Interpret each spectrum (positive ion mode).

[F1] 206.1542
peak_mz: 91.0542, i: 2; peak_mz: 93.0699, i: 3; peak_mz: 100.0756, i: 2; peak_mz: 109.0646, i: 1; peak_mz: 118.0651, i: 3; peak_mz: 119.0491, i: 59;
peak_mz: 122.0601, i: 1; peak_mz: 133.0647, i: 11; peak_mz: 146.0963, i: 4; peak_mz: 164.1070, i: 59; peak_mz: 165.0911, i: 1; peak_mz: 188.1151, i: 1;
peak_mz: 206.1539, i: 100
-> Ion C13H20NO+, likely [M+H]+ of C13H19NO; structure open. Class: Benzene and substituted derivatives. Retention 8.7 min.
Annotated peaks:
- 93.0699 C7H9+ (loss of C6H11NO)
- 118.0651 C8H8N+ (loss of C5H12O)
- 119.0491 C8H7O+ (loss of C5H13N)
- 133.0647 C9H9O+ (loss of C4H11N)
- 146.0963 C10H12N+ (loss of C3H8O)
- 164.1070 C10H14NO+ (loss of C3H6)
- 206.1539 precursor

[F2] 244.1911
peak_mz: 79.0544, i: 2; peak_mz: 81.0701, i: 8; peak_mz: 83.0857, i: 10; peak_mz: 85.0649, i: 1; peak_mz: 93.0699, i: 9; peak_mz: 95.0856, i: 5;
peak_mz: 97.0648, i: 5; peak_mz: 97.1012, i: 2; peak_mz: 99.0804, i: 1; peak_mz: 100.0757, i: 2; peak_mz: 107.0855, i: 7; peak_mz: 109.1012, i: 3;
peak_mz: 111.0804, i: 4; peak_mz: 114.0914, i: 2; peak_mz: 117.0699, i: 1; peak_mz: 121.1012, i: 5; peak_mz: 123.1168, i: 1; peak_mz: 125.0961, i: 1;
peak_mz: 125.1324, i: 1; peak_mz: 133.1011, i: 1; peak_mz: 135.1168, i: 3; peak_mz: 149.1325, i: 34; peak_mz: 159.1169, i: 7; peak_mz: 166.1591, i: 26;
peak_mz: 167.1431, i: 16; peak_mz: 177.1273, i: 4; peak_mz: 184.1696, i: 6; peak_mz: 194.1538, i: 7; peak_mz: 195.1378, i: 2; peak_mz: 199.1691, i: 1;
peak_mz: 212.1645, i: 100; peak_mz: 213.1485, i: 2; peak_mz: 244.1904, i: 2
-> Ion C13H26NO3+, likely [M+H]+ of C13H25NO3; structure open. Class: Fatty Acyls. Retention 8.3 min.
Annotated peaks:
- 81.0701 C6H9+ (loss of C7H17NO3)
- 83.0857 C6H11+ (loss of C7H15NO3)
- 93.0699 C7H9+ (loss of C6H17NO3)
- 95.0856 C7H11+ (loss of C6H15NO3)
- 97.0648 C6H9O+ (loss of C7H17NO2)
- 107.0855 C8H11+ (loss of C5H15NO3)
- 111.0804 C7H11O+ (loss of C6H15NO2)
- 121.1012 C9H13+ (loss of C4H13NO3)
- 149.1325 C11H17+ (loss of C2H9NO3)
- 159.1169 C12H15+ (loss of CH11NO3)
- 166.1591 C11H20N+ (loss of C2H6O3)
- 167.1431 C11H19O+ (loss of C2H7NO2)
- 177.1273 C12H17O+ (loss of CH9NO2)
- 184.1696 C11H22NO+ (loss of C2H4O2)
- 194.1538 C12H20NO+ (loss of CH6O2)
- 212.1645 C12H22NO2+ (loss of CH4O)
- 244.1904 precursor

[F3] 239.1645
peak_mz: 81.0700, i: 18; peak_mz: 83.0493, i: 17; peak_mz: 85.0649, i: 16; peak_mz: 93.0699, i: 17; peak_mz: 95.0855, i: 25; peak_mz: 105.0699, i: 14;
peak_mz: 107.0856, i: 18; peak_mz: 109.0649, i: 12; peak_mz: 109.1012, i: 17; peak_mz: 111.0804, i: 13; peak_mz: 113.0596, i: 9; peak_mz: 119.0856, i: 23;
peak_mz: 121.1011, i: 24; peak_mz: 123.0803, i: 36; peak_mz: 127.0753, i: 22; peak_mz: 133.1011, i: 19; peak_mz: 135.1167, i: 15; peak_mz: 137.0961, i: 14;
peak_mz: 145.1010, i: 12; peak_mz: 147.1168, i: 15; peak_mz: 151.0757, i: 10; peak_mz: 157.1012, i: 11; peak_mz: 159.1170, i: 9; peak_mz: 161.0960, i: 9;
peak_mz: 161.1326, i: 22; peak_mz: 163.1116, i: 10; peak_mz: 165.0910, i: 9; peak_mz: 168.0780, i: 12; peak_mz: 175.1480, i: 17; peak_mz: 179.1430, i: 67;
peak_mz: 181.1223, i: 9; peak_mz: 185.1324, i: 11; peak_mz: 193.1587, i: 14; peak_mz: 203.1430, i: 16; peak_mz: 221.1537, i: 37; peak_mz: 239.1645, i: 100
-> Composition C14H23O3+; not identified further. Retention 8.8 min.
Annotated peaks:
- 81.0700 C6H9+ (loss of C8H14O3)
- 83.0493 C5H7O+ (loss of C9H16O2)
- 85.0649 C5H9O+ (loss of C9H14O2)
- 93.0699 C7H9+ (loss of C7H14O3)
- 95.0855 C7H11+ (loss of C7H12O3)
- 105.0699 C8H9+ (loss of C6H14O3)
- 107.0856 C8H11+ (loss of C6H12O3)
- 109.0649 C7H9O+ (loss of C7H14O2)
- 109.1012 C8H13+ (loss of C6H10O3)
- 111.0804 C7H11O+ (loss of C7H12O2)
- 113.0596 C6H9O2+ (loss of C8H14O)
- 119.0856 C9H11+ (loss of C5H12O3)
- 121.1011 C9H13+ (loss of C5H10O3)
- 123.0803 C8H11O+ (loss of C6H12O2)
- 127.0753 C7H11O2+ (loss of C7H12O)
- 133.1011 C10H13+ (loss of C4H10O3)
- 135.1167 C10H15+ (loss of C4H8O3)
- 137.0961 C9H13O+ (loss of C5H10O2)
- 145.1010 C11H13+ (loss of C3H10O3)
- 147.1168 C11H15+ (loss of C3H8O3)
- 151.0757 C9H11O2+ (loss of C5H12O)
- 157.1012 C12H13+ (loss of C2H10O3)
- 159.1170 C12H15+ (loss of C2H8O3)
- 161.0960 C11H13O+ (loss of C3H10O2)
- 161.1326 C12H17+ (loss of C2H6O3)
- 163.1116 C11H15O+ (loss of C3H8O2)
- 165.0910 C10H13O2+ (loss of C4H10O)
- 168.0780 C9H12O3+•
- 175.1480 C13H19+ (loss of CH2O2 + H2O)
- 179.1430 C12H19O+ (loss of C2H4O2)
- 181.1223 C11H17O2+ (loss of C3H6O)
- 185.1324 C14H17+ (loss of 3 H2O)
- 193.1587 C13H21O+ (loss of CH2O2)
- 203.1430 C14H19O+ (loss of 2 H2O)
- 221.1537 C14H21O2+ (loss of H2O)
- 239.1645 precursor

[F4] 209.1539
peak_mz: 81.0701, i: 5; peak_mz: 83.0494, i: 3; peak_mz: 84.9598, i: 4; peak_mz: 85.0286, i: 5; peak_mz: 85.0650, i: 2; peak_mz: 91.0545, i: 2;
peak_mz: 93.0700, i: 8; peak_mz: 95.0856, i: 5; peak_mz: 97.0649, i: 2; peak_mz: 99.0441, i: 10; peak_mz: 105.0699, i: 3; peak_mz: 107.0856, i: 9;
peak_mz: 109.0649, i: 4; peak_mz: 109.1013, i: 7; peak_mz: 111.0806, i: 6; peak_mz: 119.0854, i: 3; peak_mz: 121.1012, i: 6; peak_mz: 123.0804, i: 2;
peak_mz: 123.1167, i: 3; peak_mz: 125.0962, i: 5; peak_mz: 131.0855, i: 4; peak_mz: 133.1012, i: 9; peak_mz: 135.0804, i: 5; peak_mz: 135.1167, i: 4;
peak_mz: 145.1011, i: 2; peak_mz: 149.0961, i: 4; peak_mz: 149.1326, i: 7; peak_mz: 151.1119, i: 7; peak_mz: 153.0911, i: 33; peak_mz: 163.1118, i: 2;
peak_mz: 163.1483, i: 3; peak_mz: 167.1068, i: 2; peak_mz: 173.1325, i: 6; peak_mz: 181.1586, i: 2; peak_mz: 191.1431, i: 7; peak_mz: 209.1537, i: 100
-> Composition C13H21O2+; not identified further. Retention 8.7 min.
Annotated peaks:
- 81.0701 C6H9+ (loss of C7H12O2)
- 83.0494 C5H7O+ (loss of C8H14O)
- 85.0286 C4H5O2+ (loss of C9H16)
- 85.0650 C5H9O+ (loss of C8H12O)
- 91.0545 C7H7+ (loss of C6H14O2)
- 93.0700 C7H9+ (loss of C6H12O2)
- 95.0856 C7H11+ (loss of C6H10O2)
- 97.0649 C6H9O+ (loss of C7H12O)
- 99.0441 C5H7O2+ (loss of C8H14)
- 105.0699 C8H9+ (loss of C5H12O2)
- 107.0856 C8H11+ (loss of C5H10O2)
- 109.0649 C7H9O+ (loss of C6H12O)
- 109.1013 C8H13+ (loss of C5H8O2)
- 111.0806 C7H11O+ (loss of C6H10O)
- 119.0854 C9H11+ (loss of C4H10O2)
- 121.1012 C9H13+ (loss of C4H8O2)
- 123.0804 C8H11O+ (loss of C5H10O)
- 123.1167 C9H15+ (loss of C4H6O2)
- 125.0962 C8H13O+ (loss of C5H8O)
- 131.0855 C10H11+ (loss of C3H10O2)
- 133.1012 C10H13+ (loss of C3H8O2)
- 135.0804 C9H11O+ (loss of C4H10O)
- 135.1167 C10H15+ (loss of C3H6O2)
- 145.1011 C11H13+ (loss of C2H8O2)
- 149.0961 C10H13O+ (loss of C3H8O)
- 149.1326 C11H17+ (loss of C2H4O2)
- 151.1119 C10H15O+ (loss of C3H6O)
- 153.0911 C9H13O2+ (loss of C4H8)
- 163.1118 C11H15O+ (loss of C2H6O)
- 163.1483 C12H19+ (loss of CH2O2)
- 167.1068 C10H15O2+ (loss of C3H6)
- 173.1325 C13H17+ (loss of 2 H2O)
- 181.1586 C12H21O+ (loss of CO)
- 191.1431 C13H19O+ (loss of H2O)
- 209.1537 precursor

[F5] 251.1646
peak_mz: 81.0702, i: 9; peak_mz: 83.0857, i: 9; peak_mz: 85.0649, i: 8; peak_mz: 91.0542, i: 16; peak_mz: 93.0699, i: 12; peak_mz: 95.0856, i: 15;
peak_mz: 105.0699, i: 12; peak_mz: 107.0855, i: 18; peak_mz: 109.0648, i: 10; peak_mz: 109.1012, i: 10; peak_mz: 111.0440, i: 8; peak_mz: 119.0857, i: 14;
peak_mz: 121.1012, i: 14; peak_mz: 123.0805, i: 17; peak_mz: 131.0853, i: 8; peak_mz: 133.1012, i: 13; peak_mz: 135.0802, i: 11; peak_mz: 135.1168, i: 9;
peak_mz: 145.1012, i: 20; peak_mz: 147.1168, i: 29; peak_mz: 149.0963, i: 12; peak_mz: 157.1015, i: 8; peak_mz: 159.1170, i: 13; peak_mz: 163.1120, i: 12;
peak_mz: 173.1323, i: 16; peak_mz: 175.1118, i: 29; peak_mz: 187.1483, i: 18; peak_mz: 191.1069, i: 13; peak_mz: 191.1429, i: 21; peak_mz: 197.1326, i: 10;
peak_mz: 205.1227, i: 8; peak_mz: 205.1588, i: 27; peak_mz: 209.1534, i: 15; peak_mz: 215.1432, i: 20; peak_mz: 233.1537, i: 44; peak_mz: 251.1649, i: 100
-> Ion C15H23O3+, likely [M+H]+ of C15H22O3; structure open. Retention 8.4 min.
Annotated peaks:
- 81.0702 C6H9+ (loss of C9H14O3)
- 83.0857 C6H11+ (loss of C9H12O3)
- 85.0649 C5H9O+ (loss of C10H14O2)
- 91.0542 C7H7+ (loss of C8H16O3)
- 93.0699 C7H9+ (loss of C8H14O3)
- 95.0856 C7H11+ (loss of C8H12O3)
- 105.0699 C8H9+ (loss of C7H14O3)
- 107.0855 C8H11+ (loss of C7H12O3)
- 109.0648 C7H9O+ (loss of C8H14O2)
- 109.1012 C8H13+ (loss of C7H10O3)
- 111.0440 C6H7O2+ (loss of C9H16O)
- 119.0857 C9H11+ (loss of C6H12O3)
- 121.1012 C9H13+ (loss of C6H10O3)
- 123.0805 C8H11O+ (loss of C7H12O2)
- 131.0853 C10H11+ (loss of C5H12O3)
- 133.1012 C10H13+ (loss of C5H10O3)
- 135.0802 C9H11O+ (loss of C6H12O2)
- 135.1168 C10H15+ (loss of C5H8O3)
- 145.1012 C11H13+ (loss of C4H10O3)
- 147.1168 C11H15+ (loss of C4H8O3)
- 149.0963 C10H13O+ (loss of C5H10O2)
- 157.1015 C12H13+ (loss of C3H10O3)
- 159.1170 C12H15+ (loss of C3H8O3)
- 163.1120 C11H15O+ (loss of C4H8O2)
- 173.1323 C13H17+ (loss of C2H6O3)
- 175.1118 C12H15O+ (loss of C3H8O2)
- 187.1483 C14H19+ (loss of CH2O2 + H2O)
- 191.1069 C12H15O2+ (loss of C3H8O)
- 191.1429 C13H19O+ (loss of C2H4O2)
- 197.1326 C15H17+ (loss of 3 H2O)
- 205.1227 C13H17O2+ (loss of C2H6O)
- 205.1588 C14H21O+ (loss of CH2O2)
- 209.1534 C13H21O2+ (loss of C2H2O)
- 215.1432 C15H19O+ (loss of 2 H2O)
- 233.1537 C15H21O2+ (loss of H2O)
- 251.1649 precursor

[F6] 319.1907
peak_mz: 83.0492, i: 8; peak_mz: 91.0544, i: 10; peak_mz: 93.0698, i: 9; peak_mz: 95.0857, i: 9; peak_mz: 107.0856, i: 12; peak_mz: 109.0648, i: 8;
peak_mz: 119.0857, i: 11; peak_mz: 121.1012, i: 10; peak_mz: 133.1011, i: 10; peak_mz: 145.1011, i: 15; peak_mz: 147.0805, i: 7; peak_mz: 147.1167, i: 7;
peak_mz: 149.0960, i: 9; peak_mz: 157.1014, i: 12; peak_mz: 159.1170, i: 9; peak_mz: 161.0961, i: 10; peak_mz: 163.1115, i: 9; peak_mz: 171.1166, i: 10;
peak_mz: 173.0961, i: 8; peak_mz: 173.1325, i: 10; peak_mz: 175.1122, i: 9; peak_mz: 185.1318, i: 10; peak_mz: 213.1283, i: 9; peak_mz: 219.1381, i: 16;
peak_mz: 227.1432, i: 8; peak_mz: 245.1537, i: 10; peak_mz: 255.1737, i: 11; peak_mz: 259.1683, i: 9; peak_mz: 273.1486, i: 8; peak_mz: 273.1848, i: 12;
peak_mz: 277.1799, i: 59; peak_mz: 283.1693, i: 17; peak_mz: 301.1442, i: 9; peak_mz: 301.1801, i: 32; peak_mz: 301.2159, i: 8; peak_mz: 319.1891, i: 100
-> Composition C19H27O4+; not identified further. Retention 8.3 min.
Annotated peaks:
- 83.0492 C5H7O+
- 91.0544 C7H7+
- 93.0698 C7H9+
- 95.0857 C7H11+
- 107.0856 C8H11+
- 109.0648 C7H9O+
- 119.0857 C9H11+
- 121.1012 C9H13+ (loss of C10H14O4)
- 133.1011 C10H13+ (loss of C9H14O4)
- 145.1011 C11H13+ (loss of C8H14O4)
- 147.0805 C10H11O+ (loss of C9H16O3)
- 147.1167 C11H15+ (loss of C8H12O4)
- 149.0960 C10H13O+ (loss of C9H14O3)
- 157.1014 C12H13+ (loss of C7H14O4)
- 159.1170 C12H15+ (loss of C7H12O4)
- 161.0961 C11H13O+ (loss of C8H14O3)
- 163.1115 C11H15O+ (loss of C8H12O3)
- 171.1166 C13H15+ (loss of C6H12O4)
- 173.0961 C12H13O+ (loss of C7H14O3)
- 173.1325 C13H17+ (loss of C6H10O4)
- 175.1122 C12H15O+ (loss of C7H12O3)
- 185.1318 C14H17+ (loss of C5H10O4)
- 213.1283 C15H17O+ (loss of C4H10O3)
- 219.1381 C14H19O2+ (loss of C5H8O2)
- 227.1432 C16H19O+ (loss of C3H8O3)
- 245.1537 C16H21O2+ (loss of C3H6O2)
- 255.1737 C18H23O+ (loss of CH2O2 + H2O)
- 273.1486 C17H21O3+ (loss of C2H6O)
- 273.1848 C18H25O2+ (loss of CH2O2)
- 277.1799 C17H25O3+ (loss of C2H2O)
- 283.1693 C19H23O2+ (loss of 2 H2O)
- 301.1801 C19H25O3+ (loss of H2O)
- 319.1891 precursor

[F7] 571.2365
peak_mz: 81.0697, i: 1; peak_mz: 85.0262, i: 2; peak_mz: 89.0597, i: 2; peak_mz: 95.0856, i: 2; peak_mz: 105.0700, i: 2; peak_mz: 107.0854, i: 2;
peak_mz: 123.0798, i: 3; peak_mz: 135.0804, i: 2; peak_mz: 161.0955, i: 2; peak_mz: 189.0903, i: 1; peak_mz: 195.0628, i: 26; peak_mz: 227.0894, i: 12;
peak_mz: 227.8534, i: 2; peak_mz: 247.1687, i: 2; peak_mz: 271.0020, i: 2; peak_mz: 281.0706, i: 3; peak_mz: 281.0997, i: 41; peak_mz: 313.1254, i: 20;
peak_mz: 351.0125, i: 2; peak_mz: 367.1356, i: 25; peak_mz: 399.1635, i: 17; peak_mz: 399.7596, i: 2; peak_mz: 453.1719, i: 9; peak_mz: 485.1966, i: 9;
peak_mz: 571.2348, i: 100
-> Ion C25H40NaO13+, likely [M+Na]+ of C25H40O13; structure open. Class: Carboxylic acids and derivatives. Retention 8.7 min.
Annotated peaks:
- 89.0597 C4H9O2+
- 95.0856 C7H11+
- 105.0700 C8H9+
- 107.0854 C8H11+
- 123.0798 C8H11O+
- 135.0804 C9H11O+
- 161.0955 C11H13O+
- 195.0628 C8H12NaO4+
- 227.0894 C9H16NaO5+
- 281.0997 C12H18NaO6+
- 313.1254 C13H22NaO7+
- 367.1356 C16H24NaO8+
- 399.1635 C17H28NaO9+ (loss of C8H12O4)
- 453.1719 C20H30NaO10+ (loss of C5H10O3)
- 571.2348 precursor

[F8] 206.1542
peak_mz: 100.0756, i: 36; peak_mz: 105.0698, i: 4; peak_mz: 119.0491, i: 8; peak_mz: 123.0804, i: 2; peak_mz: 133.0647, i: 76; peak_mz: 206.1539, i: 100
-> Ion C13H20NO+, likely [M+H]+ of C13H19NO; structure open. Class: Benzene and substituted derivatives. Retention 8.5 min.
Annotated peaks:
- 100.0756 C5H10NO+ (loss of C8H10)
- 105.0698 C8H9+ (loss of C5H11NO)
- 119.0491 C8H7O+ (loss of C5H13N)
- 133.0647 C9H9O+ (loss of C4H11N)
- 206.1539 precursor

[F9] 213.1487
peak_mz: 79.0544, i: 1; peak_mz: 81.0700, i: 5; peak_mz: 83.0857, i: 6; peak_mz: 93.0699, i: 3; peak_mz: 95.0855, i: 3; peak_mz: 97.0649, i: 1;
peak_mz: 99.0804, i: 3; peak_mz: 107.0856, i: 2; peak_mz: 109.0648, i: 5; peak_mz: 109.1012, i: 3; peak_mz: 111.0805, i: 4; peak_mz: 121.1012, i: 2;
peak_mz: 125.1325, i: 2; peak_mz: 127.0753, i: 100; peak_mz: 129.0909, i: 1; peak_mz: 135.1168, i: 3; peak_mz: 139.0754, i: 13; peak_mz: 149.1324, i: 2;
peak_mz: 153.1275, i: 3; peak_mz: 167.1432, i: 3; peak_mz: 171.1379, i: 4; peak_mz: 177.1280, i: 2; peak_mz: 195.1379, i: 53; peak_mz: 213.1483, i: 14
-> Composition C12H21O3+; not identified further. Retention 8.7 min.
Annotated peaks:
- 81.0700 C6H9+ (loss of C6H12O3)
- 83.0857 C6H11+ (loss of C6H10O3)
- 109.0648 C7H9O+ (loss of C5H12O2)
- 111.0805 C7H11O+ (loss of C5H10O2)
- 127.0753 C7H11O2+ (loss of C5H10O)
- 139.0754 C8H11O2+ (loss of C4H10O)
- 195.1379 C12H19O2+ (loss of H2O)
- 213.1483 precursor

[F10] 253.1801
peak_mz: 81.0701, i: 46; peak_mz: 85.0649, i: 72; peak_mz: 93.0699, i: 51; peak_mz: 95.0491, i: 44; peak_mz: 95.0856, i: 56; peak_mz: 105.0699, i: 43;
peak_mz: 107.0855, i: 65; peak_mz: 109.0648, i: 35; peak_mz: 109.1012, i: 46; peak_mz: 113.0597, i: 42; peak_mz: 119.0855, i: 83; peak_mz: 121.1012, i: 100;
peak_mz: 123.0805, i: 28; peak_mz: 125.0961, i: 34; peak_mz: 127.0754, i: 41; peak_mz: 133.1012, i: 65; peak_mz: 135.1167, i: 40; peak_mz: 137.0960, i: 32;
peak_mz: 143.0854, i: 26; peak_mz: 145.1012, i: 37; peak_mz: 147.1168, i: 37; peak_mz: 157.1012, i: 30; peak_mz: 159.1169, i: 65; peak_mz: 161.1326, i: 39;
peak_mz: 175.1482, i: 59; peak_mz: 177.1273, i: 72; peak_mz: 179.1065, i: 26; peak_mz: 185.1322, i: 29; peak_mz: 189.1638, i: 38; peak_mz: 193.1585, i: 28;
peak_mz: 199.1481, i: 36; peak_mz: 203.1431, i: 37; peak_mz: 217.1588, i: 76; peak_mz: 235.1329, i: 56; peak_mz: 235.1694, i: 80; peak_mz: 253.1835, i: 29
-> Ion C15H25O3+, likely [M+H]+ of C15H24O3; structure open. Retention 8.8 min.
Annotated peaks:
- 81.0701 C6H9+ (loss of C9H16O3)
- 85.0649 C5H9O+ (loss of C10H16O2)
- 93.0699 C7H9+ (loss of C8H16O3)
- 95.0491 C6H7O+ (loss of C9H18O2)
- 95.0856 C7H11+ (loss of C8H14O3)
- 105.0699 C8H9+ (loss of C7H16O3)
- 107.0855 C8H11+ (loss of C7H14O3)
- 109.0648 C7H9O+ (loss of C8H16O2)
- 109.1012 C8H13+ (loss of C7H12O3)
- 113.0597 C6H9O2+ (loss of C9H16O)
- 119.0855 C9H11+ (loss of C6H14O3)
- 121.1012 C9H13+ (loss of C6H12O3)
- 123.0805 C8H11O+ (loss of C7H14O2)
- 125.0961 C8H13O+ (loss of C7H12O2)
- 127.0754 C7H11O2+ (loss of C8H14O)
- 133.1012 C10H13+ (loss of C5H12O3)
- 135.1167 C10H15+ (loss of C5H10O3)
- 137.0960 C9H13O+ (loss of C6H12O2)
- 147.1168 C11H15+ (loss of C4H10O3)
- 157.1012 C12H13+ (loss of C3H12O3)
- 159.1169 C12H15+ (loss of C3H10O3)
- 161.1326 C12H17+ (loss of C3H8O3)
- 175.1482 C13H19+ (loss of C2H6O3)
- 177.1273 C12H17O+ (loss of C3H8O2)
- 179.1065 C11H15O2+ (loss of C4H10O)
- 185.1322 C14H17+ (loss of CH8O3)
- 189.1638 C14H21+ (loss of CH2O2 + H2O)
- 193.1585 C13H21O+ (loss of C2H4O2)
- 199.1481 C15H19+ (loss of 3 H2O)
- 203.1431 C14H19O+ (loss of CH6O2)
- 217.1588 C15H21O+ (loss of 2 H2O)
- 235.1694 C15H23O2+ (loss of H2O)

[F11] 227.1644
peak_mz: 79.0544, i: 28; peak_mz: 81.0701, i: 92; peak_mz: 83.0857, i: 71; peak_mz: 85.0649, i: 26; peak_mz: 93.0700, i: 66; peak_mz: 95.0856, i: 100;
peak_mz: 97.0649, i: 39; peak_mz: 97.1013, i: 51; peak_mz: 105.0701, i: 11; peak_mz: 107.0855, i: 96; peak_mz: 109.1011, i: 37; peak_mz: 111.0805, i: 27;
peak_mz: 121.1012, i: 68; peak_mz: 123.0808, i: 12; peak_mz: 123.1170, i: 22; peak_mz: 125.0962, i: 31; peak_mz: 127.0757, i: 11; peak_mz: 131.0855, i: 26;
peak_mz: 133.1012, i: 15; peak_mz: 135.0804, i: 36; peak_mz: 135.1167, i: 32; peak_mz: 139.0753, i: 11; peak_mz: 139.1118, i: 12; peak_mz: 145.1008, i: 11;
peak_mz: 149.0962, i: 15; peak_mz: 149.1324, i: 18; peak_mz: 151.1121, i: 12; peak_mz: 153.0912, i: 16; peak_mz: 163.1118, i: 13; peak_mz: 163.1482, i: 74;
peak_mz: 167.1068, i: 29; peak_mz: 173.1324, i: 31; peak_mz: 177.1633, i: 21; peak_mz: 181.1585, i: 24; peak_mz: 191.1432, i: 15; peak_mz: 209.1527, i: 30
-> Composition C13H23O3+; not identified further. Retention 8.7 min.
Annotated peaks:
- 79.0544 C6H7+ (loss of C7H16O3)
- 81.0701 C6H9+ (loss of C7H14O3)
- 83.0857 C6H11+ (loss of C7H12O3)
- 85.0649 C5H9O+ (loss of C8H14O2)
- 93.0700 C7H9+ (loss of C6H14O3)
- 95.0856 C7H11+ (loss of C6H12O3)
- 97.0649 C6H9O+ (loss of C7H14O2)
- 97.1013 C7H13+ (loss of C6H10O3)
- 105.0701 C8H9+ (loss of C5H14O3)
- 107.0855 C8H11+ (loss of C5H12O3)
- 109.1011 C8H13+ (loss of C5H10O3)
- 111.0805 C7H11O+ (loss of C6H12O2)
- 121.1012 C9H13+ (loss of C4H10O3)
- 123.0808 C8H11O+ (loss of C5H12O2)
- 123.1170 C9H15+ (loss of C4H8O3)
- 125.0962 C8H13O+ (loss of C5H10O2)
- 127.0757 C7H11O2+ (loss of C6H12O)
- 131.0855 C10H11+ (loss of C3H12O3)
- 133.1012 C10H13+ (loss of C3H10O3)
- 135.1167 C10H15+ (loss of C3H8O3)
- 139.0753 C8H11O2+ (loss of C5H12O)
- 139.1118 C9H15O+ (loss of C4H8O2)
- 145.1008 C11H13+ (loss of C2H10O3)
- 149.0962 C10H13O+ (loss of C3H10O2)
- 149.1324 C11H17+ (loss of C2H6O3)
- 151.1121 C10H15O+ (loss of C3H8O2)
- 153.0912 C9H13O2+ (loss of C4H10O)
- 163.1118 C11H15O+ (loss of C2H8O2)
- 163.1482 C12H19+ (loss of CH2O2 + H2O)
- 167.1068 C10H15O2+ (loss of C3H8O)
- 173.1324 C13H17+ (loss of 3 H2O)
- 181.1585 C12H21O+ (loss of CH2O2)
- 191.1432 C13H19O+ (loss of 2 H2O)
- 209.1527 C13H21O2+ (loss of H2O)

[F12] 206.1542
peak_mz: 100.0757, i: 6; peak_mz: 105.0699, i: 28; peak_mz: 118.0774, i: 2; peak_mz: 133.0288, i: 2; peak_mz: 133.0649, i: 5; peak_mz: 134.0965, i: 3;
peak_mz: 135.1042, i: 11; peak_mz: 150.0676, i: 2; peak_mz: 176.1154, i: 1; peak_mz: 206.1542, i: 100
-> Ion C13H20NO+, likely [M+H]+ of C13H19NO; structure open. Retention 8.4 min.
Annotated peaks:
- 100.0757 C5H10NO+ (loss of C8H10)
- 105.0699 C8H9+ (loss of C5H11NO)
- 133.0649 C9H9O+ (loss of C4H11N)
- 134.0965 C9H12N+ (loss of C4H8O)
- 135.1042 C9H13N+•
- 206.1542 precursor

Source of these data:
Source given for the study: environmental samples
Mass spectrometer: Q Exactive
Preparation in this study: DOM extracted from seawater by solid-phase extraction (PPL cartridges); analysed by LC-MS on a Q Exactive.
This injection: extract: solid-phase extraction (PPL); material: coral reef seawater dissolved organic matter; setting: coral reef; method: Q Exactive LC-MS
Title: DOM - Curacao Coral Reef
Repository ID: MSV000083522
